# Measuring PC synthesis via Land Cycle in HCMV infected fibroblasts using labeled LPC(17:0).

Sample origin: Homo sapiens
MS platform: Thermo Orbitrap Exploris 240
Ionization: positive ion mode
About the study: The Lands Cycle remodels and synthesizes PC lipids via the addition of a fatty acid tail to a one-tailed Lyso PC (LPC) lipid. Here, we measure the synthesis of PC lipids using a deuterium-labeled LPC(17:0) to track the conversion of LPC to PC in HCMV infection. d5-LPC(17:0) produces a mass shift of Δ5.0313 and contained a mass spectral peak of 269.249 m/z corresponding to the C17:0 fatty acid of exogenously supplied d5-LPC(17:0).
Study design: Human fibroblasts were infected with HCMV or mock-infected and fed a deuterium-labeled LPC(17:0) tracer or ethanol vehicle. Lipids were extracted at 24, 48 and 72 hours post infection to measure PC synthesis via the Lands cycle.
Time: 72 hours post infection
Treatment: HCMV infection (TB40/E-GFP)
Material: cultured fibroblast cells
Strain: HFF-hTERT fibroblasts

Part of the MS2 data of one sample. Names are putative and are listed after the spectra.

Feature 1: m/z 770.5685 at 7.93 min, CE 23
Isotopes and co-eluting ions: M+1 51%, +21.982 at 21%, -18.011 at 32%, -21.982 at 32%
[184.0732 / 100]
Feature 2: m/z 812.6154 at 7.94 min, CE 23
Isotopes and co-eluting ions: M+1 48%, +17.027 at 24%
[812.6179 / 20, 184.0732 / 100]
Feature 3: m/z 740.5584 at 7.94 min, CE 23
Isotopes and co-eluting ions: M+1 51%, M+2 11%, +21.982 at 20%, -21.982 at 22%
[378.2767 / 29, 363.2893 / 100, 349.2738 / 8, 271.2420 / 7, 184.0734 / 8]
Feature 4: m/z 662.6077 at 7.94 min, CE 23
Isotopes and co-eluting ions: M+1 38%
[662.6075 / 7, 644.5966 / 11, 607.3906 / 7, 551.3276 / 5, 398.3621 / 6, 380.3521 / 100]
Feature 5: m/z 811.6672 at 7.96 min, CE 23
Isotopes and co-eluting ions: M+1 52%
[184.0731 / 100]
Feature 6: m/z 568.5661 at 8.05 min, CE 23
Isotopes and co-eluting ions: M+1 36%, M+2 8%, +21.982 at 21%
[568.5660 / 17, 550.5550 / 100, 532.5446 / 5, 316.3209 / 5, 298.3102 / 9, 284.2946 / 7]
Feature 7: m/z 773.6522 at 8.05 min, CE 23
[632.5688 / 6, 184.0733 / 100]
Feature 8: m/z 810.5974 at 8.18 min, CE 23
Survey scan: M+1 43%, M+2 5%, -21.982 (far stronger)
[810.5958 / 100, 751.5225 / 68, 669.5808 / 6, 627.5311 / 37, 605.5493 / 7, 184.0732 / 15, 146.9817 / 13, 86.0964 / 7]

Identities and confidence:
1 (770.5685): The ion is C43H81NO8P+.
2 (812.6154): C46H87NO8P+; most likely C46H86NO8P as [M+H]+. No structure assigned. Likely class: Glycerophospholipids.
3 (740.5584): Peaks explained: 378.2767 C19H41NO4P+, 363.2893 C23H39O3+. The ion is C42H79NO7P+.
4 (662.6077): Fragment formulas: 644.5966 C42H78NO3+, 380.3521 C24H46NO2+. The ion is C42H80NO4+. Likely class: Fatty Acyls.
5 (811.6672): Lipid: SM 42:3;O2 (C47H91N2O6P, [M+H]+).
6 (568.5661): C36H73NO3, seen as [M+H]+: Cer 36:0;O2.
7 (773.6522): [M+H]+ of SM 39:1;O2, C44H89N2O6P.
8 (810.5974): The ion is C44H86NNaO8P+. Likely class: Glycerophospholipids. This ion alone may not settle the call.
